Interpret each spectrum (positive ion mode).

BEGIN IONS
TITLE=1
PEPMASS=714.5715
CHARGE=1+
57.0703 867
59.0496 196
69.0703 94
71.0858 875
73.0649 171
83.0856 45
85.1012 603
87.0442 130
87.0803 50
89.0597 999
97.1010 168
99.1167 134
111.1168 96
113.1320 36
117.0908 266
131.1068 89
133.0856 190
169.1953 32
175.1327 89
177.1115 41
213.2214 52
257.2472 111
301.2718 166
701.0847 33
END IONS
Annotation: C37H80NO11+; most likely C37H76O11 as [M+NH4]+. No structure assigned. Class: Organooxygen compounds. Retention 536 s.
Peak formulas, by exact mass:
m/z 257.2472 C16H33O2+
m/z 213.2214 C14H29O+
m/z 175.1327 C9H19O3+
m/z 131.1068 C7H15O2+
m/z 117.0908 C6H13O2+
m/z 111.1168 C8H15+
m/z 99.1167 C7H15+
m/z 97.1010 C7H13+
m/z 87.0803 C5H11O+
m/z 87.0442 C4H7O2+
m/z 85.1012 C6H13+
m/z 83.0856 C6H11+
m/z 73.0649 C4H9O+
m/z 71.0858 C5H11+
m/z 69.0703 C5H9+
m/z 59.0496 C3H7O+
m/z 57.0703 C4H9+

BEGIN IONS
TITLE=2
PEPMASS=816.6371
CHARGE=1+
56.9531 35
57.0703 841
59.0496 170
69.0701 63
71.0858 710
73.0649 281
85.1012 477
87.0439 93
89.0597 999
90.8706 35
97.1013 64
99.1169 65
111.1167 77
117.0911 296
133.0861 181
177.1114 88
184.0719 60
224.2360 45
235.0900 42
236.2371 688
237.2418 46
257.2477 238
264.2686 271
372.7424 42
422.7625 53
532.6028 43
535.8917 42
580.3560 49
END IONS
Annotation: Ion formula C42H90NO13+; adduct and structure open. Class: Organooxygen compounds. Retention 543 s.
Peak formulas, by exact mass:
m/z 264.2686 C18H34N+
m/z 257.2477 C16H33O2+
m/z 236.2371 C16H30N+
m/z 177.1114 C8H17O4+
m/z 133.0861 C6H13O3+
m/z 117.0911 C6H13O2+
m/z 111.1167 C8H15+
m/z 99.1169 C7H15+
m/z 97.1013 C7H13+
m/z 89.0597 C4H9O2+
m/z 87.0439 C4H7O2+
m/z 85.1012 C6H13+
m/z 73.0649 C4H9O+
m/z 71.0858 C5H11+
m/z 69.0701 C5H9+
m/z 59.0496 C3H7O+
m/z 57.0703 C4H9+

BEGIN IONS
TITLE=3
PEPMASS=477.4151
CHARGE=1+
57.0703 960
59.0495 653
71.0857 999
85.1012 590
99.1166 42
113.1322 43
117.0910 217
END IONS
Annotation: Ion formula C27H57O6+; adduct and structure open. Class: Organooxygen compounds. Retention 557 s.
Peak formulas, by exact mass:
m/z 117.0910 C6H13O2+
m/z 113.1322 C8H17+
m/z 99.1166 C7H15+
m/z 85.1012 C6H13+
m/z 71.0857 C5H11+
m/z 59.0495 C3H7O+
m/z 57.0703 C4H9+

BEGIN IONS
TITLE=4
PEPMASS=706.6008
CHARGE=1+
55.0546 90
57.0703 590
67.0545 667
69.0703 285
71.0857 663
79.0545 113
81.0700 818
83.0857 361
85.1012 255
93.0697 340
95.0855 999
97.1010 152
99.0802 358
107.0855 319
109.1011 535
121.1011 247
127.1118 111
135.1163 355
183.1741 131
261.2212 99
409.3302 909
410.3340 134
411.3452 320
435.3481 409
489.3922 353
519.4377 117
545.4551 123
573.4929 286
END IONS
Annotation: Lipid: TG 40:3 (C43H76O6, [M+NH4]+). Only the total of carbons and double bonds is known. Retention 570 s.
Peak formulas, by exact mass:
m/z 545.4551 C35H61O4+
m/z 489.3922 C31H53O4+
m/z 435.3481 C27H47O4+
m/z 411.3452 C25H47O4+
m/z 409.3302 C25H45O4+
m/z 261.2212 C18H29O+
m/z 183.1741 C12H23O+
m/z 135.1163 C10H15+
m/z 127.1118 C8H15O+
m/z 121.1011 C9H13+
m/z 109.1011 C8H13+
m/z 107.0855 C8H11+
m/z 99.0802 C6H11O+
m/z 97.1010 C7H13+
m/z 95.0855 C7H11+
m/z 93.0697 C7H9+
m/z 85.1012 C6H13+
m/z 83.0857 C6H11+
m/z 81.0700 C6H9+
m/z 79.0545 C6H7+
m/z 71.0857 C5H11+
m/z 69.0703 C5H9+
m/z 67.0545 C5H7+
m/z 57.0703 C4H9+
m/z 55.0546 C4H7+

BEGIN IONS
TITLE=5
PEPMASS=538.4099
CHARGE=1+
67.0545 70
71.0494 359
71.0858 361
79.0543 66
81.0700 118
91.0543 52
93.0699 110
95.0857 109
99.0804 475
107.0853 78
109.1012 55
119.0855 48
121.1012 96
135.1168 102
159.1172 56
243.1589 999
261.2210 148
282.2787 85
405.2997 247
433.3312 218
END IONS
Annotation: Ion formula C31H56NO6+; adduct and structure open. Class: Glycerolipids. Retention 577 s.
Peak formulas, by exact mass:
m/z 433.3312 C27H45O4+
m/z 405.2997 C25H41O4+
m/z 282.2787 C18H36NO+
m/z 261.2210 C18H29O+
m/z 243.1589 C13H23O4+
m/z 159.1172 C12H15+
m/z 135.1168 C10H15+
m/z 121.1012 C9H13+
m/z 119.0855 C9H11+
m/z 109.1012 C8H13+
m/z 107.0853 C8H11+
m/z 99.0804 C6H11O+
m/z 95.0857 C7H11+
m/z 93.0699 C7H9+
m/z 91.0543 C7H7+
m/z 81.0700 C6H9+
m/z 79.0543 C6H7+
m/z 71.0858 C5H11+
m/z 71.0494 C4H7O+
m/z 67.0545 C5H7+

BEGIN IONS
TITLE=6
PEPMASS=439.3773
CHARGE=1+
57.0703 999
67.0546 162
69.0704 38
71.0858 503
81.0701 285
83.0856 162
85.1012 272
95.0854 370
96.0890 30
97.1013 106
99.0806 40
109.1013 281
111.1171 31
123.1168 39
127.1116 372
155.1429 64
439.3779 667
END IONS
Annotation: Ion formula C27H51O4+; adduct and structure open. Class: Glycerolipids. May be an in-source fragment. Retention 579 s.
Peak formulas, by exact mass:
m/z 439.3779 precursor
m/z 155.1429 C10H19O+
m/z 127.1116 C8H15O+
m/z 109.1013 C8H13+
m/z 99.0806 C6H11O+
m/z 97.1013 C7H13+
m/z 95.0854 C7H11+
m/z 85.1012 C6H13+
m/z 83.0856 C6H11+
m/z 81.0701 C6H9+
m/z 71.0858 C5H11+
m/z 67.0546 C5H7+
m/z 57.0703 C4H9+

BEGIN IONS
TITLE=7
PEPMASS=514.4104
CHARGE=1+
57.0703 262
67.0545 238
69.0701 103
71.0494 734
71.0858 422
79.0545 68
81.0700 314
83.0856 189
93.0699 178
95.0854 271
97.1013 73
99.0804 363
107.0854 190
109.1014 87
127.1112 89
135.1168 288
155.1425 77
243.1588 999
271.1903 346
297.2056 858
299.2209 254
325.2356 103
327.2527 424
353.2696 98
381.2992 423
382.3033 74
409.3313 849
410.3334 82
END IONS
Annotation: Ion formula C29H56NO6+; adduct and structure open. Class: Glycerolipids. Retention 584 s.
Peak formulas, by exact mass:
m/z 409.3313 C25H45O4+
m/z 381.2992 C23H41O4+
m/z 353.2696 C21H37O4+
m/z 327.2527 C19H35O4+
m/z 299.2209 C17H31O4+
m/z 297.2056 C17H29O4+
m/z 271.1903 C15H27O4+
m/z 243.1588 C13H23O4+
m/z 155.1425 C10H19O+
m/z 135.1168 C10H15+
m/z 127.1112 C8H15O+
m/z 109.1014 C8H13+
m/z 107.0854 C8H11+
m/z 99.0804 C6H11O+
m/z 97.1013 C7H13+
m/z 95.0854 C7H11+
m/z 93.0699 C7H9+
m/z 83.0856 C6H11+
m/z 81.0700 C6H9+
m/z 79.0545 C6H7+
m/z 71.0858 C5H11+
m/z 71.0494 C4H7O+
m/z 69.0701 C5H9+
m/z 67.0545 C5H7+
m/z 57.0703 C4H9+

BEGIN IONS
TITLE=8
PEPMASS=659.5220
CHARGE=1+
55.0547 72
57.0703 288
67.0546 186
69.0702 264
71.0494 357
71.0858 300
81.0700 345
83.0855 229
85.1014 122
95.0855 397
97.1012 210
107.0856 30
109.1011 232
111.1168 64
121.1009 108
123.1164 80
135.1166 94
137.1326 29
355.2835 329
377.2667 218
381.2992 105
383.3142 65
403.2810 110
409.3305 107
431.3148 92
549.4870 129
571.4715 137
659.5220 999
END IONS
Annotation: Ion formula C39H72NaO6+; adduct and structure open. Class: Glycerolipids. Retention 589 s.
Peak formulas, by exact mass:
m/z 659.5220 precursor
m/z 431.3148 C25H44NaO4+
m/z 409.3305 C25H45O4+
m/z 403.2810 C23H40NaO4+
m/z 381.2992 C23H41O4+
m/z 377.2667 C21H38NaO4+
m/z 355.2835 C21H39O4+
m/z 137.1326 C10H17+
m/z 135.1166 C10H15+
m/z 123.1164 C9H15+
m/z 121.1009 C9H13+
m/z 111.1168 C8H15+
m/z 109.1011 C8H13+
m/z 107.0856 C8H11+
m/z 97.1012 C7H13+
m/z 95.0855 C7H11+
m/z 85.1014 C6H13+
m/z 83.0855 C6H11+
m/z 81.0700 C6H9+
m/z 71.0858 C5H11+
m/z 71.0494 C4H7O+
m/z 69.0702 C5H9+
m/z 67.0546 C5H7+
m/z 57.0703 C4H9+
m/z 55.0547 C4H7+

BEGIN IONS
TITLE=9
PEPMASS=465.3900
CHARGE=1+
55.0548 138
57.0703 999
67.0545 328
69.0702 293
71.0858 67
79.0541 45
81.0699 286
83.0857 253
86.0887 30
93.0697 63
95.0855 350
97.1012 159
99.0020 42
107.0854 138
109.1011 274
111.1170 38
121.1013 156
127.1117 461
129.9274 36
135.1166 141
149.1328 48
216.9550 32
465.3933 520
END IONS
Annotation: Ion formula C27H54NaO4+; adduct and structure open. May be an in-source fragment. Retention 616 s.
Peak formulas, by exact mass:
m/z 465.3933 precursor
m/z 149.1328 C11H17+
m/z 135.1166 C10H15+
m/z 127.1117 C8H15O+
m/z 121.1013 C9H13+
m/z 109.1011 C8H13+
m/z 107.0854 C8H11+
m/z 97.1012 C7H13+
m/z 95.0855 C7H11+
m/z 93.0697 C7H9+
m/z 83.0857 C6H11+
m/z 81.0699 C6H9+
m/z 79.0541 C6H7+
m/z 71.0858 C5H11+
m/z 69.0702 C5H9+
m/z 67.0545 C5H7+
m/z 57.0703 C4H9+
m/z 55.0548 C4H7+

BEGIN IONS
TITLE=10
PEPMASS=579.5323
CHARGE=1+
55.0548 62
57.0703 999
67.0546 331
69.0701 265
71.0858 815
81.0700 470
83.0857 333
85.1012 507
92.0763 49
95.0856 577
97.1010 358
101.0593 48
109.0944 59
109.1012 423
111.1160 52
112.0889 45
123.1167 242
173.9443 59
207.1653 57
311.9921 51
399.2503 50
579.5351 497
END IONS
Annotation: Ion formula C37H71O4+; adduct and structure open. Class: Glycerolipids. Retention 618 s.
Peak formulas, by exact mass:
m/z 579.5351 precursor
m/z 123.1167 C9H15+
m/z 111.1160 C8H15+
m/z 109.1012 C8H13+
m/z 101.0593 C5H9O2+
m/z 97.1010 C7H13+
m/z 95.0856 C7H11+
m/z 85.1012 C6H13+
m/z 83.0857 C6H11+
m/z 81.0700 C6H9+
m/z 71.0858 C5H11+
m/z 69.0701 C5H9+
m/z 67.0546 C5H7+
m/z 57.0703 C4H9+
m/z 55.0548 C4H7+

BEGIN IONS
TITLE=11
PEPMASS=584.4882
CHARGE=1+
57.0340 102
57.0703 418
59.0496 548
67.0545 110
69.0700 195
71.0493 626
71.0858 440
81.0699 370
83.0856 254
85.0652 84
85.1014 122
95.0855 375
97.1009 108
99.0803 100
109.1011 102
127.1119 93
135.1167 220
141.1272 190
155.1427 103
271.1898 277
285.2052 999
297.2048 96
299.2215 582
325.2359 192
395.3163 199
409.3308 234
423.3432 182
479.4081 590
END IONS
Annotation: Level 3: TG 31:1 | C34H62O6 | [M+NH4]+. Retention 627 s.
Peak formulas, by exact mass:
m/z 479.4081 C30H55O4+
m/z 409.3308 C25H45O4+
m/z 395.3163 C24H43O4+
m/z 325.2359 C19H33O4+
m/z 299.2215 C17H31O4+
m/z 297.2048 C17H29O4+
m/z 285.2052 C16H29O4+
m/z 271.1898 C15H27O4+
m/z 155.1427 C10H19O+
m/z 141.1272 C9H17O+
m/z 135.1167 C10H15+
m/z 127.1119 C8H15O+
m/z 109.1011 C8H13+
m/z 99.0803 C6H11O+
m/z 97.1009 C7H13+
m/z 95.0855 C7H11+
m/z 85.1014 C6H13+
m/z 85.0652 C5H9O+
m/z 83.0856 C6H11+
m/z 81.0699 C6H9+
m/z 71.0858 C5H11+
m/z 71.0493 C4H7O+
m/z 69.0700 C5H9+
m/z 67.0545 C5H7+
m/z 59.0496 C3H7O+
m/z 57.0703 C4H9+
m/z 57.0340 C3H5O+

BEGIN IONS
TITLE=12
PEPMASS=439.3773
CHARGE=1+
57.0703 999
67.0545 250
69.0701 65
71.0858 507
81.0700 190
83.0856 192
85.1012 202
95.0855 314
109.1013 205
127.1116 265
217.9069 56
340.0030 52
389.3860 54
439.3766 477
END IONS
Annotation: Ion formula C27H51O4+; adduct and structure open. Class: Glycerolipids. Retention 627 s.
Peak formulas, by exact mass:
m/z 439.3766 precursor
m/z 127.1116 C8H15O+
m/z 109.1013 C8H13+
m/z 95.0855 C7H11+
m/z 85.1012 C6H13+
m/z 83.0856 C6H11+
m/z 81.0700 C6H9+
m/z 71.0858 C5H11+
m/z 69.0701 C5H9+
m/z 67.0545 C5H7+
m/z 57.0703 C4H9+

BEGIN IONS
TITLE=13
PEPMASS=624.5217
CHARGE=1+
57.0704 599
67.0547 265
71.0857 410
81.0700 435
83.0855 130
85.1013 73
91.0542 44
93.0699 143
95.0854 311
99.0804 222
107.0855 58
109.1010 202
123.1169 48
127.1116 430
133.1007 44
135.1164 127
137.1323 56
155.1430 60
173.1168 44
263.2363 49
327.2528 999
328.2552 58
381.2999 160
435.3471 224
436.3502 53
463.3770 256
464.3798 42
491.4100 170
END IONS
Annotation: [M+NH4]+ of TG 34:2, C37H66O6 (rule-based lipid annotation). Retention 635 s.
Peak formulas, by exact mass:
m/z 491.4100 C31H55O4+
m/z 463.3770 C29H51O4+
m/z 435.3471 C27H47O4+
m/z 381.2999 C23H41O4+
m/z 327.2528 C19H35O4+
m/z 263.2363 C18H31O+
m/z 173.1168 C9H17O3+
m/z 155.1430 C10H19O+
m/z 137.1323 C10H17+
m/z 135.1164 C10H15+
m/z 133.1007 C10H13+
m/z 127.1116 C8H15O+
m/z 123.1169 C9H15+
m/z 109.1010 C8H13+
m/z 107.0855 C8H11+
m/z 99.0804 C6H11O+
m/z 95.0854 C7H11+
m/z 93.0699 C7H9+
m/z 91.0542 C7H7+
m/z 85.1013 C6H13+
m/z 83.0855 C6H11+
m/z 81.0700 C6H9+
m/z 71.0857 C5H11+
m/z 67.0547 C5H7+
m/z 57.0704 C4H9+

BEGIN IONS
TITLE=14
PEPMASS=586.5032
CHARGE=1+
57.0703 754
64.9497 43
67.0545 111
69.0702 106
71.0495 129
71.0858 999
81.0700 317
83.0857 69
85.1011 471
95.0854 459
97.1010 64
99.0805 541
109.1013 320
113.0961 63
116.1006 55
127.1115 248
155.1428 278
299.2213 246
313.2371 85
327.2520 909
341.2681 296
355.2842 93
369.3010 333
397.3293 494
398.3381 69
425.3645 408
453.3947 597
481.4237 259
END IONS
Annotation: Level 3: TG 31:0 | C34H64O6 | [M+NH4]+. Retention 646 s.
Peak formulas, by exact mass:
m/z 481.4237 C30H57O4+
m/z 453.3947 C28H53O4+
m/z 369.3010 C22H41O4+
m/z 355.2842 C21H39O4+
m/z 341.2681 C20H37O4+
m/z 327.2520 C19H35O4+
m/z 313.2371 C18H33O4+
m/z 299.2213 C17H31O4+
m/z 155.1428 C10H19O+
m/z 127.1115 C8H15O+
m/z 113.0961 C7H13O+
m/z 109.1013 C8H13+
m/z 99.0805 C6H11O+
m/z 97.1010 C7H13+
m/z 95.0854 C7H11+
m/z 85.1011 C6H13+
m/z 83.0857 C6H11+
m/z 81.0700 C6H9+
m/z 71.0858 C5H11+
m/z 71.0495 C4H7O+
m/z 69.0702 C5H9+
m/z 67.0545 C5H7+
m/z 57.0703 C4H9+

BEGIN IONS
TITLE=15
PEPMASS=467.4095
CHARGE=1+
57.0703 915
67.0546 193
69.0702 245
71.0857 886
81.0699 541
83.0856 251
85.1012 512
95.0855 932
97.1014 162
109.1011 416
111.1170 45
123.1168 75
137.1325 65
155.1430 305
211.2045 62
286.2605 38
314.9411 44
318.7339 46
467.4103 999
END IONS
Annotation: Ion formula C29H55O4+; adduct and structure open. Class: Glycerolipids. Retention 663 s.
Peak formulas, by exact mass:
m/z 467.4103 precursor
m/z 155.1430 C10H19O+
m/z 137.1325 C10H17+
m/z 123.1168 C9H15+
m/z 111.1170 C8H15+
m/z 109.1011 C8H13+
m/z 97.1014 C7H13+
m/z 95.0855 C7H11+
m/z 85.1012 C6H13+
m/z 83.0856 C6H11+
m/z 81.0699 C6H9+
m/z 71.0857 C5H11+
m/z 69.0702 C5H9+
m/z 67.0546 C5H7+
m/z 57.0703 C4H9+

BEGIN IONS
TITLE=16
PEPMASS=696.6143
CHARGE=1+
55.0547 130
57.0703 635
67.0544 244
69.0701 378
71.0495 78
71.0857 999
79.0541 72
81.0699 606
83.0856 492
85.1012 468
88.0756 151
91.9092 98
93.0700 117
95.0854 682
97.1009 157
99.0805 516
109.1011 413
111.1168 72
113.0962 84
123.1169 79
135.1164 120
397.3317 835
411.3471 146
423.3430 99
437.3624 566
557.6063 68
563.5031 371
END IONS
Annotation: Ion formula C42H82NO6+; adduct and structure open. Retention 674 s.
Peak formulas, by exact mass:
m/z 563.5031 C36H67O4+
m/z 437.3624 C27H49O4+
m/z 411.3471 C25H47O4+
m/z 397.3317 C24H45O4+
m/z 135.1164 C10H15+
m/z 123.1169 C9H15+
m/z 113.0962 C7H13O+
m/z 111.1168 C8H15+
m/z 109.1011 C8H13+
m/z 99.0805 C6H11O+
m/z 97.1009 C7H13+
m/z 95.0854 C7H11+
m/z 93.0700 C7H9+
m/z 85.1012 C6H13+
m/z 83.0856 C6H11+
m/z 81.0699 C6H9+
m/z 79.0541 C6H7+
m/z 71.0857 C5H11+
m/z 71.0495 C4H7O+
m/z 69.0701 C5H9+
m/z 67.0544 C5H7+
m/z 57.0703 C4H9+
m/z 55.0547 C4H7+

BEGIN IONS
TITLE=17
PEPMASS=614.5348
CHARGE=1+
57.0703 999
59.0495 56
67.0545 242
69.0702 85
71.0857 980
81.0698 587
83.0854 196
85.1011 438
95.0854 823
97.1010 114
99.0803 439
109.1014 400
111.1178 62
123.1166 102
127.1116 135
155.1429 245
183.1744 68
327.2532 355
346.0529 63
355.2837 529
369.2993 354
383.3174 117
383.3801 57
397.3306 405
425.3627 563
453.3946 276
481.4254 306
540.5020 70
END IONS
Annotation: Level 3: TG 33:0 | C36H68O6 | [M+NH4]+. Sum composition; the individual chains are not resolved. Retention 677 s.
Peak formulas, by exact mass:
m/z 481.4254 C30H57O4+
m/z 453.3946 C28H53O4+
m/z 425.3627 C26H49O4+
m/z 397.3306 C24H45O4+
m/z 369.2993 C22H41O4+
m/z 355.2837 C21H39O4+
m/z 327.2532 C19H35O4+
m/z 183.1744 C12H23O+
m/z 155.1429 C10H19O+
m/z 127.1116 C8H15O+
m/z 123.1166 C9H15+
m/z 111.1178 C8H15+
m/z 109.1014 C8H13+
m/z 99.0803 C6H11O+
m/z 97.1010 C7H13+
m/z 95.0854 C7H11+
m/z 85.1011 C6H13+
m/z 83.0854 C6H11+
m/z 81.0698 C6H9+
m/z 71.0857 C5H11+
m/z 69.0702 C5H9+
m/z 67.0545 C5H7+
m/z 59.0495 C3H7O+
m/z 57.0703 C4H9+

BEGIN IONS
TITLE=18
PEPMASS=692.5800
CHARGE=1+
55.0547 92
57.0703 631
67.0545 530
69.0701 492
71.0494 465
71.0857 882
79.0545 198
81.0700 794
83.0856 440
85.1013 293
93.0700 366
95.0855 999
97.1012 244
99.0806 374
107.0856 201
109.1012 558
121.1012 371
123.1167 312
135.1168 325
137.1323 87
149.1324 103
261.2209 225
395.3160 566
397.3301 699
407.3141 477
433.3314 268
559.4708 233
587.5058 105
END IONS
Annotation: Ion formula C40H79NNaO6+; adduct and structure open. This ion alone may not settle the call. Retention 699 s.
Peak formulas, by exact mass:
m/z 559.4708 C34H64NaO4+
m/z 407.3141 C23H44NaO4+
m/z 395.3160 C24H43O4+
m/z 261.2209 C18H29O+
m/z 149.1324 C11H17+
m/z 137.1323 C10H17+
m/z 135.1168 C10H15+
m/z 123.1167 C9H15+
m/z 121.1012 C9H13+
m/z 109.1012 C8H13+
m/z 107.0856 C8H11+
m/z 99.0806 C6H11O+
m/z 97.1012 C7H13+
m/z 95.0855 C7H11+
m/z 93.0700 C7H9+
m/z 85.1013 C6H13+
m/z 83.0856 C6H11+
m/z 81.0700 C6H9+
m/z 79.0545 C6H7+
m/z 71.0857 C5H11+
m/z 71.0494 C4H7O+
m/z 69.0701 C5H9+
m/z 67.0545 C5H7+
m/z 57.0703 C4H9+
m/z 55.0547 C4H7+

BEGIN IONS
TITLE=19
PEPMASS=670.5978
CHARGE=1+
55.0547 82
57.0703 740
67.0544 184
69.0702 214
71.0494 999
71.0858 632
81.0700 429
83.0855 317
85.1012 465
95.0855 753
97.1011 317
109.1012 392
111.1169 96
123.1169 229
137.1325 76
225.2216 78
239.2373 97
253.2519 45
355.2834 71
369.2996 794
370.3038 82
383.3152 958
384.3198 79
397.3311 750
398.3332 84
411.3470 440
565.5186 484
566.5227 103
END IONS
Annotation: C40H80NO6+; most likely C40H76O6 as [M+NH4]+. No structure assigned. Class: Glycerolipids. Retention 700 s.
Peak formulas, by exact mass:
m/z 565.5186 C36H69O4+
m/z 411.3470 C25H47O4+
m/z 397.3311 C24H45O4+
m/z 383.3152 C23H43O4+
m/z 369.2996 C22H41O4+
m/z 355.2834 C21H39O4+
m/z 253.2519 C17H33O+
m/z 239.2373 C16H31O+
m/z 225.2216 C15H29O+
m/z 137.1325 C10H17+
m/z 123.1169 C9H15+
m/z 111.1169 C8H15+
m/z 109.1012 C8H13+
m/z 97.1011 C7H13+
m/z 95.0855 C7H11+
m/z 85.1012 C6H13+
m/z 83.0855 C6H11+
m/z 81.0700 C6H9+
m/z 71.0858 C5H11+
m/z 71.0494 C4H7O+
m/z 69.0702 C5H9+
m/z 67.0544 C5H7+
m/z 57.0703 C4H9+
m/z 55.0547 C4H7+

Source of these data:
Source given for the study: food fermentation metagenome
Mass spectrometer: Q Exactive
Preparation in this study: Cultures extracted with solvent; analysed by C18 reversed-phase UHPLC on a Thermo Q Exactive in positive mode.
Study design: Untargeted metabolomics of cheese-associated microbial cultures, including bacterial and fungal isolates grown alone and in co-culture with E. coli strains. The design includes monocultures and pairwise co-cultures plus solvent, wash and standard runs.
Method: C18 RP-UHPLC positive, Q Exactive
Treatment: monoculture
Project: cheese cultures - Jan 2018
